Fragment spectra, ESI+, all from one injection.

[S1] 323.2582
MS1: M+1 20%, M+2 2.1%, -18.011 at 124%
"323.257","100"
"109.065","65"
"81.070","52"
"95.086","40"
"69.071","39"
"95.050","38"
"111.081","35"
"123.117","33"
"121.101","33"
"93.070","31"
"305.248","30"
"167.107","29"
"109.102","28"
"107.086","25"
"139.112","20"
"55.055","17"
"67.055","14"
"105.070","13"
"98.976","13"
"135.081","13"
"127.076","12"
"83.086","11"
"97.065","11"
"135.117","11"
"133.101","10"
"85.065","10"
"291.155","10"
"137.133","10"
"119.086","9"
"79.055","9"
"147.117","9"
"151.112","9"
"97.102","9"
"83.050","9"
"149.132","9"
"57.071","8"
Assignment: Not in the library, but it fragments like FA 18:2 offset by +42.0106 = +C2H2O. Ion C20H35O3+, neutral C20H34O3. The link is tentative. Eluted at 356 s. CE 40.
Fragment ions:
55.055 C4H7+
57.071 C4H9+
67.055 C5H7+
69.071 C5H9+
79.055 C6H7+
81.070 C6H9+
83.050 C5H7O+
83.086 C6H11+
85.065 C5H9O+
93.070 C7H9+
95.050 C6H7O+
95.086 C7H11+
97.065 C6H9O+
97.102 C7H13+
105.070 C8H9+
107.086 C8H11+
109.065 C7H9O+
109.102 C8H13+
111.081 C7H11O+
119.086 C9H11+
121.101 C9H13+
123.117 C9H15+
127.076 C7H11O2+
133.101 C10H13+
135.081 C9H11O+
135.117 C10H15+
137.133 C10H17+
139.112 C9H15O+
147.117 C11H15+
149.132 C11H17+
151.112 C10H15O+
167.107 C10H15O2+
323.257 precursor

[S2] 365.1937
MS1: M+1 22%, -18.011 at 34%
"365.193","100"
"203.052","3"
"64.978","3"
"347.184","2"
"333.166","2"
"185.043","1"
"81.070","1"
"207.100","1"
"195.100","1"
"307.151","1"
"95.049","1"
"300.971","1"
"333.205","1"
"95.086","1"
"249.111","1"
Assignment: C18H30NaO6+; most likely C18H30O6 as [M+Na]+. No structure assigned. Estimated probability 0.90. Eluted at 353 s. CE 40.
Fragment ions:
81.070 C6H9+
95.049 C6H7O+
95.086 C7H11+
185.043 C6H10NaO5+
195.100 C9H16NaO3+
203.052 C6H12NaO6+
207.100 C10H16NaO3+
249.111 C12H18NaO4+
307.151 C15H24NaO5+
347.184 C18H28NaO5+
365.193 precursor

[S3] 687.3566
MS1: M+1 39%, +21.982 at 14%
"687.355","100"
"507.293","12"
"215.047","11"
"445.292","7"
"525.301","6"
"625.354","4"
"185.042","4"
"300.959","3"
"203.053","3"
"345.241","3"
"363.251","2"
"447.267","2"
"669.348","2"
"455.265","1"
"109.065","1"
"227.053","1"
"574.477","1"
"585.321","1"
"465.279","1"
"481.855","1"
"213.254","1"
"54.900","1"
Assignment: C32H56NaO14+; most likely C32H56O14 as [M+Na]+. No structure assigned. Estimated probability 0.92. Eluted at 363 s. CE 40.
Fragment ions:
109.065 C7H9O+
185.042 C6H10NaO5+
203.053 C6H12NaO6+
227.053 C8H12NaO6+
345.241 C20H34NaO3+
363.251 C20H36NaO4+
445.292 C25H42NaO5+
455.265 C24H39O8+
507.293 C26H44NaO8+
669.348 C32H54NaO13+
687.355 precursor

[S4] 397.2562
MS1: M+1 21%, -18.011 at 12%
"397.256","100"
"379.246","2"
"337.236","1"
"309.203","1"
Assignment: C20H38NaO6+; most likely C20H38O6 as [M+Na]+. No structure assigned. Estimated probability 0.94. Eluted at 360 s. CE 40.
Fragment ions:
309.203 C16H30NaO4+
337.236 C18H34NaO4+
379.246 C20H36NaO5+
397.256 precursor

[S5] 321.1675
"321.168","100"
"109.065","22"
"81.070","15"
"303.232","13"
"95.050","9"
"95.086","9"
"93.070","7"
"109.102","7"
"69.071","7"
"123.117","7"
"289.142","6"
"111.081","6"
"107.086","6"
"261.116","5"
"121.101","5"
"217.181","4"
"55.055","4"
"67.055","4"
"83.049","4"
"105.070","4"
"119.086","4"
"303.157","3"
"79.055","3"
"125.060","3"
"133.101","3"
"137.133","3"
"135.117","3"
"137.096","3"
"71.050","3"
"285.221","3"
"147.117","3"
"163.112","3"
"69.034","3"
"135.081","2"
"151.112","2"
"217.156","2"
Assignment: C16H26NaO5+; most likely C16H26O5 as [M+Na]+. No structure assigned. Estimated probability 0.95. Eluted at 354 s. CE 40.
Fragment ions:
55.055 C4H7+
67.055 C5H7+
69.034 C4H5O+
69.071 C5H9+
71.050 C4H7O+
79.055 C6H7+
81.070 C6H9+
83.049 C5H7O+
93.070 C7H9+
95.050 C6H7O+
95.086 C7H11+
105.070 C8H9+
107.086 C8H11+
109.065 C7H9O+
109.102 C8H13+
111.081 C7H11O+
119.086 C9H11+
121.101 C9H13+
123.117 C9H15+
125.060 C7H9O2+
133.101 C10H13+
135.081 C9H11O+
135.117 C10H15+
137.096 C9H13O+
137.133 C10H17+
147.117 C11H15+
151.112 C10H15O+
163.112 C11H15O+
217.181 C12H25O3+
289.142 C15H22NaO4+
303.157 C16H24NaO4+
321.168 precursor

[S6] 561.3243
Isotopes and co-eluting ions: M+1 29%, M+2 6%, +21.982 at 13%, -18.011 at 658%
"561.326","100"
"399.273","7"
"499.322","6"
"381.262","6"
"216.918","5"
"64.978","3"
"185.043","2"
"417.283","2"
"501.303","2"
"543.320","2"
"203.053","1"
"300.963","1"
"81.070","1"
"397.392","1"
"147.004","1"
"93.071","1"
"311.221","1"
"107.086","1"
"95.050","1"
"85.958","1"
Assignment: C26H50NaO11+; most likely C26H50O11 as [M+Na]+. No structure assigned. Estimated probability 0.92. Eluted at 356 s. CE 40.
Fragment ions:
81.070 C6H9+
93.071 C7H9+
95.050 C6H7O+
107.086 C8H11+
185.043 C6H10NaO5+
203.053 C6H12NaO6+
381.262 C20H38NaO5+
399.273 C20H40NaO6+
417.283 C20H42NaO7+
501.303 C24H46NaO9+
561.326 precursor

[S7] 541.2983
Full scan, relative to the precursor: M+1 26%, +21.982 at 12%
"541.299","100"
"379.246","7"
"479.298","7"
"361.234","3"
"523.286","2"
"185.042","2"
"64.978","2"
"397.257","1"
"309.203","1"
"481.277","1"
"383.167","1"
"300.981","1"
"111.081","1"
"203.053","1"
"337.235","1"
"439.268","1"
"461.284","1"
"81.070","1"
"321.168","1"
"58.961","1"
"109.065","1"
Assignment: C26H46NaO10+; most likely C26H46O10 as [M+Na]+. No structure assigned. Estimated probability 0.98. Eluted at 357 s. CE 40.
Fragment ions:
81.070 C6H9+
109.065 C7H9O+
111.081 C7H11O+
185.042 C6H10NaO5+
203.053 C6H12NaO6+
321.168 C16H26NaO5+
337.235 C18H34NaO4+
361.234 C20H34NaO4+
379.246 C20H36NaO5+
397.257 C20H38NaO6+
479.298 C25H44NaO7+
481.277 C24H42NaO8+
541.299 precursor

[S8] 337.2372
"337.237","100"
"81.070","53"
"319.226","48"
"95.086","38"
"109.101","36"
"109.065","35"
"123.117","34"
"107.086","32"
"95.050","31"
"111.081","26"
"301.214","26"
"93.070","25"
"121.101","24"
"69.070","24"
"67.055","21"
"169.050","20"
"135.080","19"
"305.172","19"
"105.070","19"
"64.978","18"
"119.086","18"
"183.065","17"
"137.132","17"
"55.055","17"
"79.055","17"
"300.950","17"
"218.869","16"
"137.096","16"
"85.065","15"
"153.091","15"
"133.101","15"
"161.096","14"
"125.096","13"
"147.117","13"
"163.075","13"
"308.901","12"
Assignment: Ion formula C20H33O4+; adduct and structure open. Estimated probability 1.00. Eluted at 362 s. CE 40.
Fragment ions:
55.055 C4H7+
67.055 C5H7+
69.070 C5H9+
79.055 C6H7+
81.070 C6H9+
85.065 C5H9O+
93.070 C7H9+
95.050 C6H7O+
95.086 C7H11+
105.070 C8H9+
107.086 C8H11+
109.065 C7H9O+
109.101 C8H13+
111.081 C7H11O+
119.086 C9H11+
121.101 C9H13+
123.117 C9H15+
125.096 C8H13O+
133.101 C10H13+
135.080 C9H11O+
137.096 C9H13O+
137.132 C10H17+
147.117 C11H15+
153.091 C9H13O2+
161.096 C11H13O+
163.075 C10H11O2+
169.050 C8H9O4+
183.065 C9H11O4+
319.226 C20H31O3+
337.237 precursor

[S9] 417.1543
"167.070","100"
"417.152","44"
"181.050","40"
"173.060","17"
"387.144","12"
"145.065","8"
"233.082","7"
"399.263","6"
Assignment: Ion formula C22H25O8+; adduct and structure open. Estimated probability 0.99. Eluted at 351 s. CE 40.
Ranked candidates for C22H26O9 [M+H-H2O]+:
Ciwujiatone, COc1cc(C(=O)C2COC(c3cc(OC)c(O)c(OC)c3)C2CO)cc(OC)c1O: 34%
something else: 66%
Fragment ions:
145.065 C10H9O+
167.070 C9H11O3+
173.060 C11H9O2+
181.050 C9H9O4+
233.082 C13H13O4+
387.144 C21H23O7+
417.152 precursor

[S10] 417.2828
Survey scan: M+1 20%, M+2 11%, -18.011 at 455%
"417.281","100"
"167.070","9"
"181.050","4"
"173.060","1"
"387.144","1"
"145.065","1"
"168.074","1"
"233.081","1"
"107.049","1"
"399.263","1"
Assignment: Ion formula C20H42NaO7+; adduct and structure open. Another ion of the same compound would help confirm this. Estimated probability 0.93. Eluted at 352 s. CE 40.
Fragment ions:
107.049 C7H7O+
145.065 C10H9O+
167.070 C9H11O3+
417.281 precursor

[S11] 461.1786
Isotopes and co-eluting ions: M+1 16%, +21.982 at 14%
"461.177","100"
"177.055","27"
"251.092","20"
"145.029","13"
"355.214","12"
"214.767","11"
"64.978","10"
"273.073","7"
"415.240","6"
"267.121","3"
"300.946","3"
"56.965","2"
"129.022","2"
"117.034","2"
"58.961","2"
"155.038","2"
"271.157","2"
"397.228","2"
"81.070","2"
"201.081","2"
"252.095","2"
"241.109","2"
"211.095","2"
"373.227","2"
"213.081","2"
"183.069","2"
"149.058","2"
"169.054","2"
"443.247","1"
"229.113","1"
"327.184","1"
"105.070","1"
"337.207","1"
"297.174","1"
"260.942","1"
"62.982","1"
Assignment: C22H30NaO9+; most likely C22H30O9 as [M+Na]+. No structure assigned. Estimated probability 0.94. Eluted at 360 s. CE 40.
Fragment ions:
81.070 C6H9+
105.070 C8H9+
117.034 C8H5O+
145.029 C9H5O2+
149.058 C7H10NaO2+
177.055 C10H9O3+
211.095 C9H16NaO4+
251.092 C13H15O5+
267.121 C12H20NaO5+
273.073 C13H14NaO5+
461.177 precursor

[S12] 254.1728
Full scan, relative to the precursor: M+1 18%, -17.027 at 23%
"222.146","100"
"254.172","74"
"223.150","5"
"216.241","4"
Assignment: Ion formula C12H25NNaO3+; adduct and structure open. Another ion of the same compound would help confirm this. Estimated probability 0.92. Eluted at 355 s. CE 40.
Fragment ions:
222.146 C11H21NNaO2+
254.172 precursor

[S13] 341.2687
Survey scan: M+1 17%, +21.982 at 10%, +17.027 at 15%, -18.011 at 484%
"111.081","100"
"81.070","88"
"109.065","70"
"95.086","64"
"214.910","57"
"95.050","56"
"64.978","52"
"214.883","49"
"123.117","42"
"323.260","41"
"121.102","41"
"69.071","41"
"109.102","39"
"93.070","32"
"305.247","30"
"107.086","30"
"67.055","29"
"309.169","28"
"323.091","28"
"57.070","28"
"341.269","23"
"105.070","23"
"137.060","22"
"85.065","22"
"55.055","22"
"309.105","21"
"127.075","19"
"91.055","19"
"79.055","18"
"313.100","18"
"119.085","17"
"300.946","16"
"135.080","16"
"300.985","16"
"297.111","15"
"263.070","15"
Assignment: C20H37O4+; most likely C20H36O4 as [M+H]+. No structure assigned. Estimated probability 0.79. Eluted at 356 s. CE 40.
Fragment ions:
55.055 C4H7+
57.070 C4H9+
67.055 C5H7+
69.071 C5H9+
79.055 C6H7+
81.070 C6H9+
85.065 C5H9O+
91.055 C7H7+
93.070 C7H9+
95.050 C6H7O+
95.086 C7H11+
105.070 C8H9+
107.086 C8H11+
109.065 C7H9O+
109.102 C8H13+
111.081 C7H11O+
119.085 C9H11+
121.102 C9H13+
123.117 C9H15+
127.075 C7H11O2+
135.080 C9H11O+
137.060 C8H9O2+
305.247 C20H33O2+
323.260 C20H35O3+
341.269 precursor

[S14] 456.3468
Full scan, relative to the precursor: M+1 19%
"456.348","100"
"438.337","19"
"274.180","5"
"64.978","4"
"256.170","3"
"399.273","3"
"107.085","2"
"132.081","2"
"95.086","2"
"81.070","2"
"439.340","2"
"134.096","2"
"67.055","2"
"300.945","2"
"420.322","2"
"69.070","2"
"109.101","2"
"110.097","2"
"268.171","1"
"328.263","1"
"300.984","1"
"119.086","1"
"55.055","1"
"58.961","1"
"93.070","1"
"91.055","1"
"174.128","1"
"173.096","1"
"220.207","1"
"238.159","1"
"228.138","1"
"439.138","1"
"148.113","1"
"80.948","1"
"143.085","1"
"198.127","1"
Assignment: Best ion formula, uncertain: C29H46NO3+. Estimated probability 0.78. Eluted at 356 s. CE 40.
Fragment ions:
55.055 C4H7+
67.055 C5H7+
69.070 C5H9+
81.070 C6H9+
91.055 C7H7+
93.070 C7H9+
95.086 C7H11+
107.085 C8H11+
109.101 C8H13+
110.097 C7H12N+
119.086 C9H11+
132.081 C9H10N+
134.096 C9H12N+
143.085 C11H11+
148.113 C10H14N+
173.096 C12H13O+
174.128 C12H16N+
220.207 C15H26N+
228.138 C15H18NO+
238.159 C17H20N+
256.170 C17H22NO+
268.171 C18H22NO+
274.180 C17H24NO2+
438.337 C29H44NO2+
456.348 precursor

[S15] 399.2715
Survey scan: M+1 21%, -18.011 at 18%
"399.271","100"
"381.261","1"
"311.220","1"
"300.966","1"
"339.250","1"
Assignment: C20H40NaO6+; most likely C20H40O6 as [M+Na]+. No structure assigned. Estimated probability 0.96. Eluted at 359 s. CE 40.
Fragment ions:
311.220 C16H32NaO4+
339.250 C18H36NaO4+
381.261 C20H38NaO5+
399.271 precursor

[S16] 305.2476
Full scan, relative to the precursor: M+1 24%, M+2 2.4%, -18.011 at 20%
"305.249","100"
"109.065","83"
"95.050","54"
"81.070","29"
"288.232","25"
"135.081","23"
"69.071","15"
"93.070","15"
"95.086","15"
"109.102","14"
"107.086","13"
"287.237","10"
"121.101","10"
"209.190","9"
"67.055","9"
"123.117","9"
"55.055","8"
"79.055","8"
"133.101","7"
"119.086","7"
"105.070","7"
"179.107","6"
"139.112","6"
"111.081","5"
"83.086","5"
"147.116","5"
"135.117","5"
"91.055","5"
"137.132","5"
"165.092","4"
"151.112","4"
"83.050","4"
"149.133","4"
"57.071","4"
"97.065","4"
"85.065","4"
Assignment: Ion formula C20H33O2+; adduct and structure open. Estimated probability 0.99. Eluted at 357 s. CE 40.
Fragment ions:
55.055 C4H7+
57.071 C4H9+
67.055 C5H7+
69.071 C5H9+
79.055 C6H7+
81.070 C6H9+
83.050 C5H7O+
83.086 C6H11+
85.065 C5H9O+
91.055 C7H7+
93.070 C7H9+
95.050 C6H7O+
95.086 C7H11+
97.065 C6H9O+
105.070 C8H9+
107.086 C8H11+
109.065 C7H9O+
109.102 C8H13+
111.081 C7H11O+
119.086 C9H11+
121.101 C9H13+
123.117 C9H15+
133.101 C10H13+
135.081 C9H11O+
135.117 C10H15+
137.132 C10H17+
139.112 C9H15O+
147.116 C11H15+
149.133 C11H17+
151.112 C10H15O+
165.092 C10H13O2+
179.107 C11H15O2+
287.237 C20H31O+
305.249 precursor

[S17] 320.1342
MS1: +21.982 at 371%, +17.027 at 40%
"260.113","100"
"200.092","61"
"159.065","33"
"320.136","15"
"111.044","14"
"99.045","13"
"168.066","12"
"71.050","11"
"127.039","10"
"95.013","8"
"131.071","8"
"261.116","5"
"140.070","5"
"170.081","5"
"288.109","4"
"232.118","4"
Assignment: Ion formula C13H22NO8+; adduct and structure open. Estimated probability 0.96. Eluted at 350 s. CE 40.
Fragment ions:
71.050 C4H7O+
95.013 C5H3O2+
99.045 C5H7O2+
111.044 C6H7O2+
127.039 C6H7O3+
131.071 C6H11O3+
140.070 C7H10NO2+
159.065 C7H11O4+
168.066 C8H10NO3+
170.081 C8H12NO3+
200.092 C9H14NO4+
232.118 C10H18NO5+
260.113 C11H18NO6+
288.109 C12H18NO7+
320.136 precursor

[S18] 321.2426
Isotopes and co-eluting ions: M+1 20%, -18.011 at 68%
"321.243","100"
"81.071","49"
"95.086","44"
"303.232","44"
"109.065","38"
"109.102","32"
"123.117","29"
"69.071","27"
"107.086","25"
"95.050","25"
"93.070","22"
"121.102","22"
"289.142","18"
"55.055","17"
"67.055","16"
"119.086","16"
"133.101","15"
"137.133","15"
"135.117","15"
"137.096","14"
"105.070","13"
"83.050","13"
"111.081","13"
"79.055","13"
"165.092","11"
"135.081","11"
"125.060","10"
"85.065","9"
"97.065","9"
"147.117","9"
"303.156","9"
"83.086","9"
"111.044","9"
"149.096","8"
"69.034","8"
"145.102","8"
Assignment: C20H33O3+; most likely C20H32O3 as [M+H]+. No structure assigned. Estimated probability 0.83. Eluted at 359 s. CE 40.
Fragment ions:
55.055 C4H7+
67.055 C5H7+
69.034 C4H5O+
69.071 C5H9+
79.055 C6H7+
81.071 C6H9+
83.050 C5H7O+
83.086 C6H11+
85.065 C5H9O+
93.070 C7H9+
95.050 C6H7O+
95.086 C7H11+
97.065 C6H9O+
105.070 C8H9+
107.086 C8H11+
109.065 C7H9O+
109.102 C8H13+
111.044 C6H7O2+
111.081 C7H11O+
119.086 C9H11+
121.102 C9H13+
123.117 C9H15+
125.060 C7H9O2+
133.101 C10H13+
135.081 C9H11O+
135.117 C10H15+
137.096 C9H13O+
137.133 C10H17+
145.102 C11H13+
147.117 C11H15+
149.096 C10H13O+
165.092 C10H13O2+
303.232 C20H31O2+
321.243 precursor

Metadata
Source: Triticum aestivum
Acquired on: Thermo Q Exactive HF-X Orbitrap
Run details: strain: Zhengmai 7698; method: positive polarity, C18; material: grain; extract: 80% methanol; sample source: wheat grains; chromatography: Reversed phase; Thermo Hypersil GOLD C18 (100 x 2.1mm, 1.9um)
Project: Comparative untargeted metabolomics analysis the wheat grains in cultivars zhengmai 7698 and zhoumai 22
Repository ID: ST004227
